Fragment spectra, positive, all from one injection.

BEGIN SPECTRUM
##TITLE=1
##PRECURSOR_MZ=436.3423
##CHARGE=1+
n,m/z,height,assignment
1,436.3421,100,precursor
2,419.1947,9,
3,391.2863,71,C24H39O4+ loss of C2H7N
4,279.1551,18,
5,261.1452,3,
6,167.0419,4,
7,167.0316,4,
8,149.0240,52,C8H5O3+
9,121.0326,4,
END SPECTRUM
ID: C26H46NO4+; most likely C26H42O4 as [M+NH4]+. No structure assigned. It comes off at 255 s.

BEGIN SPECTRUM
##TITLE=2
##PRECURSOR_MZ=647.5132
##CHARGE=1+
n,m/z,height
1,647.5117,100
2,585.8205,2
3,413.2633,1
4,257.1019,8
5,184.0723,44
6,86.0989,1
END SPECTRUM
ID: SM 30:1;O2, C35H71N2O6P, [M+H]+; sphingomyelin by its class-specific fragments. It comes off at 262 s.

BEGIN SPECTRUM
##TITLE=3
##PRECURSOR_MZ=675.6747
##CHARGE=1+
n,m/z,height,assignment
1,675.6748,48,precursor
2,338.3411,100,C22H44NO+
3,321.3145,11,C22H41O+
4,303.3055,6,C22H39+
END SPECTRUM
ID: Ion formula C44H87N2O2+; adduct and structure open. Class: Fatty Acyls. It comes off at 271 s.

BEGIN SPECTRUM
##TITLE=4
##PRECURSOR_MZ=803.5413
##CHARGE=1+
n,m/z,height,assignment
1,803.5427,35,precursor
2,743.2493,3,
3,618.5104,3,
4,413.2665,100,C24H38NaO4+
END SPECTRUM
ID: Ion formula C48H76NaO8+; adduct and structure open. Class: Steroids and steroid derivatives. It comes off at 285 s.

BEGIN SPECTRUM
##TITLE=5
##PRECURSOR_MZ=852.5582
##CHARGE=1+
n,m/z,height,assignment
1,852.5574,18,precursor
2,835.5361,14,C43H80O13P+ loss of NH3
3,575.5021,100,C37H67O4+
END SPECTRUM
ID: C43H83NO13P+; most likely C43H79O13P as [M+NH4]+. No structure assigned. It comes off at 307 s.

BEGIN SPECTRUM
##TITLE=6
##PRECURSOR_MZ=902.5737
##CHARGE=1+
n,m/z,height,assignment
1,902.5731,20,precursor
2,885.5463,17,C47H82O13P+ loss of NH3
3,885.3663,2,
4,625.5173,100,
5,339.2887,6,C21H39O3+
END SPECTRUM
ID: C47H85NO13P+; most likely C47H81O13P as [M+NH4]+. No structure assigned. It comes off at 315 s.

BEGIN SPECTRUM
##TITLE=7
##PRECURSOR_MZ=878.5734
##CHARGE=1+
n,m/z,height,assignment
1,878.5713,14,precursor
2,861.5486,14,C45H82O13P+ loss of NH3
3,601.5178,100,C39H69O4+
END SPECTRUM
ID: C45H85NO13P+; most likely C45H81O13P as [M+NH4]+. No structure assigned. Class: Glycerophospholipids. It comes off at 317 s.

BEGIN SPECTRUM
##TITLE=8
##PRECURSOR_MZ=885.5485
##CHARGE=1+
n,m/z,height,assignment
1,885.5389,39,precursor
2,825.4980,4,
3,767.3127,3,
4,626.5084,2,
5,625.5192,100,
6,361.2685,2,
7,339.2910,16,C21H39O3+
END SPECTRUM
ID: C47H82O13P+; most likely C47H81O13P as [M+H]+. No structure assigned. Class: Glycerophospholipids. It comes off at 318 s.

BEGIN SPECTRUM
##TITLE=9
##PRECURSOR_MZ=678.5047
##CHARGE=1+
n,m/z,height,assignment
1,678.5013,100,precursor
2,618.2012,5,
3,618.1816,14,
4,617.1733,2,
5,341.2986,1,
6,185.0744,1,
7,184.0743,37,C5H15NO4P+
END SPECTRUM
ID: Level 3: PC 28:0 | C36H72NO8P | [M+H]+. It comes off at 320 s.

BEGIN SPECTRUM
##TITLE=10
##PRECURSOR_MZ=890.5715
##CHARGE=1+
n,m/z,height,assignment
1,890.5771,17,precursor
2,873.5472,15,C46H82O13P+ loss of NH3
3,613.5204,100,C40H69O4+
4,327.2901,6,C20H39O3+
END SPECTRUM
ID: C46H85NO13P+; most likely C46H81O13P as [M+NH4]+. No structure assigned. It comes off at 323 s.

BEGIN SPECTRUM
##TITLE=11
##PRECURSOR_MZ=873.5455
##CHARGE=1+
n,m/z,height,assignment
1,873.5436,30,precursor
2,813.4946,9,C43H74O12P+ loss of C3H8O
3,711.5266,3,
4,613.5189,100,C40H69O4+
5,519.5106,3,
6,327.2905,10,C20H39O3+
7,253.2501,2,
8,203.1812,2,
END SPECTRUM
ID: C46H82O13P+; most likely C46H81O13P as [M+H]+. No structure assigned. It comes off at 330 s.

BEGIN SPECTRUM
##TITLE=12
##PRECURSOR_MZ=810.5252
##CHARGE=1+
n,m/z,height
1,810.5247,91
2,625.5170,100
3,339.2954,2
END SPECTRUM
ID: Level 3: PS 38:5 | C44H76NO10P | [M+H]+. It comes off at 333 s.

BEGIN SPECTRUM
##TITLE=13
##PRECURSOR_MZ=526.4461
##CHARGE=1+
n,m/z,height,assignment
1,526.4456,9,precursor
2,491.4094,100,C31H55O4+ loss of H2O + NH3
3,485.3469,16,
4,341.1827,7,
5,337.2748,62,C21H37O3+ loss of C10H23NO2
6,255.1962,15,C15H27O3+
7,229.1798,49,C13H25O3+
8,137.1368,3,
9,121.1021,2,
10,100.1099,5,
11,81.0772,2,
END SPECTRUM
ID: [M+NH4]+ of DG 10:0_18:2, C31H56O5 (rule-based lipid annotation). It comes off at 342 s.

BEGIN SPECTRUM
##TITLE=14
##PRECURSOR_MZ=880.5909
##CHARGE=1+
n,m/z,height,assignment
1,880.5950,19,precursor
2,863.5624,12,C45H84O13P+ loss of NH3
3,603.5366,100,C39H71O4+
END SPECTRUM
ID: C45H87NO13P+; most likely C45H83O13P as [M+NH4]+. No structure assigned. It comes off at 343 s.

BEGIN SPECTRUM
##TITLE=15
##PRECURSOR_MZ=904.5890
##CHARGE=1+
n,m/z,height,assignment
1,904.5912,13,precursor
2,887.5651,15,C47H84O13P+ loss of NH3
3,627.5347,100,C41H71O4+
4,341.3055,6,C21H41O3+
END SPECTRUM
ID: C47H87NO13P+; most likely C47H83O13P as [M+NH4]+. No structure assigned. It comes off at 344 s.

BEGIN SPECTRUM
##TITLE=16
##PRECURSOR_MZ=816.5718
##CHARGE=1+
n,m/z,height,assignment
1,804.5542,6,
2,799.5434,8,
3,774.5088,2,
4,758.5613,14,
5,757.4561,3,
6,729.5108,3,
7,729.4863,3,
8,631.5670,5,C41H75O4+ loss of C3H8NO6P
9,631.5442,16,C37H76O5P+ loss of C7H7NO5
10,630.5662,6,C37H76NO6+ loss of C7H7O4P
11,629.5398,6,
12,627.5340,100,C41H71O4+ loss of C3H12NO6P
13,459.2140,3,
14,341.3080,7,
15,184.0753,2,
END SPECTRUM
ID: Level 3: PG 38:4 | C44H79O10P | [M+NH4]+. It comes off at 357 s.

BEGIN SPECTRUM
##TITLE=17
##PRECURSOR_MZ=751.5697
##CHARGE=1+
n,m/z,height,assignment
1,751.5716,100,precursor
2,692.4981,27,C38H72NNaO6P+ loss of C3H9N
3,579.5340,9,
4,568.5037,19,
5,546.5219,1,
END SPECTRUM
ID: [M+Na]+ of SM 36:2;O2, C41H81N2O6P. It comes off at 363 s.

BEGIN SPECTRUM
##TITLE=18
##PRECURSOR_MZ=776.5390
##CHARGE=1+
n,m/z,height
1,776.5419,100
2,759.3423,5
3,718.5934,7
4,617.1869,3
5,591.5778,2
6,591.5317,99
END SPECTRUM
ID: Fragments are those of a phosphatidylserine. Mass fits PS 35:1, C41H78NO10P, as [M+H]+. It comes off at 363 s.

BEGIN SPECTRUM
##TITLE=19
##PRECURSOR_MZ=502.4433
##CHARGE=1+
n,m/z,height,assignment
1,502.4473,40,precursor
2,485.4189,6,C29H57O5+ loss of NH3
3,467.4095,100,C29H55O4+ loss of H2O + NH3
4,313.2876,2,
5,285.2435,57,C17H33O3+
6,257.2108,51,C15H29O3+
7,229.1833,4,
8,183.1871,3,
9,165.0930,2,
10,88.1105,4,
END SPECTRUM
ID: DG 12:0_14:0, C29H56O5, [M+NH4]+; diacylglycerol by its class-specific fragments. The spectrum gives chain length, not branching or attachment site. It comes off at 365 s.

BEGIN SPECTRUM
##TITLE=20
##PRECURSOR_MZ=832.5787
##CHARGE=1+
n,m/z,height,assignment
1,832.5831,100,precursor
2,788.5374,1,
3,788.5135,4,
4,774.5380,1,
5,773.4865,2,
6,772.5121,3,
7,745.4883,2,
8,745.4631,1,
9,733.5710,1,
10,732.5756,1,
11,649.5029,2,
12,548.2130,1,
13,185.1187,1,
14,184.0744,18,C5H15NO4P+
15,124.9994,1,
END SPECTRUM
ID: [M+H]+ of PC 40:7, C48H82NO8P (rule-based lipid annotation). It comes off at 366 s.

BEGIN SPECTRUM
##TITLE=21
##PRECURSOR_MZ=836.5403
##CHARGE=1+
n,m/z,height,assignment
1,836.5361,100,precursor
2,754.5420,17,C42H77NO8P+ loss of C4H2O2
3,651.5353,37,
4,629.5457,2,
5,571.4532,2,
6,563.3708,2,C29H56O8P+
7,208.0109,1,
8,207.9950,2,
9,184.0707,1,
10,165.0892,2,
END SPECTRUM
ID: PS 40:6, C46H78NO10P, [M+H]+; phosphatidylserine by its class-specific fragments. It comes off at 367 s.

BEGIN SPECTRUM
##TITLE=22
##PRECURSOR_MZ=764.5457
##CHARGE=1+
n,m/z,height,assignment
1,764.5438,97,precursor
2,623.5016,20,C34H72O7P+ loss of C6H7NO3
3,579.5331,100,C37H71O4+ loss of C3H8NO6P
4,184.0723,6,
END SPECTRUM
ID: Ion formula C40H79NO10P+; adduct and structure open. It comes off at 374 s.

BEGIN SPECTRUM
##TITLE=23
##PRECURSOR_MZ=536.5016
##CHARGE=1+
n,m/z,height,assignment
1,536.5045,29,precursor
2,519.4692,2,
3,519.4065,5,
4,518.4952,100,C34H64NO2+ loss of H2O
5,500.5034,3,
6,500.4760,3,
7,488.4907,5,
8,487.3932,9,
9,364.1736,3,
10,280.2630,19,C18H34NO+
11,262.2542,79,C18H32N+
12,250.2576,7,
13,189.0851,3,
END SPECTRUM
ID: C34H66NO3+; most likely C34H65NO3 as [M+H]+. No structure assigned. It comes off at 380 s.

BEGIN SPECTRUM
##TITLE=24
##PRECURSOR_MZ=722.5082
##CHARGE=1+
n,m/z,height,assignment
1,704.4649,6,
2,585.1962,5,
3,581.5214,5,
4,581.4919,38,
5,482.2772,5,
6,364.2651,80,C25H34NO+
7,362.2388,9,
8,361.2722,13,C23H37O3+
9,359.2570,100,C23H35O3+
10,279.2700,4,
11,186.0774,6,
12,185.0775,11,
13,184.0735,75,C5H15NO4P+
14,147.1194,6,
15,145.0986,9,
16,131.0796,4,
17,125.0017,4,
18,119.0854,7,C9H11+
END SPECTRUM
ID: Ion formula C41H73NO7P+; adduct and structure open. It comes off at 380 s.

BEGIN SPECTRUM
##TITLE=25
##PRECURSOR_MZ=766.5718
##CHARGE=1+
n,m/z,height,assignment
1,766.5679,100,precursor
2,758.5671,10,
3,625.5172,29,
4,581.5410,12,
5,580.5361,3,
6,579.5336,2,C37H71O4+ loss of C7H10NO3P
7,339.2882,2,C21H39O3+
8,184.0734,17,C5H15NO4P+
END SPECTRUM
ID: Level 3: PC O-36:5 | C44H80NO7P | [M+H]+. It comes off at 381 s.

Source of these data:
Organism: Homo sapiens
Material: subcutaneous adipose tissue
Treatment: one hour after acute exercise
Method: QTOF positive mode
Title: Metabolomics Workbench ST000777 - GNPS - Metabolic Adaptations to Chronic and Acute Exercise in Overweight Adults (ATX-Study) preliminary data
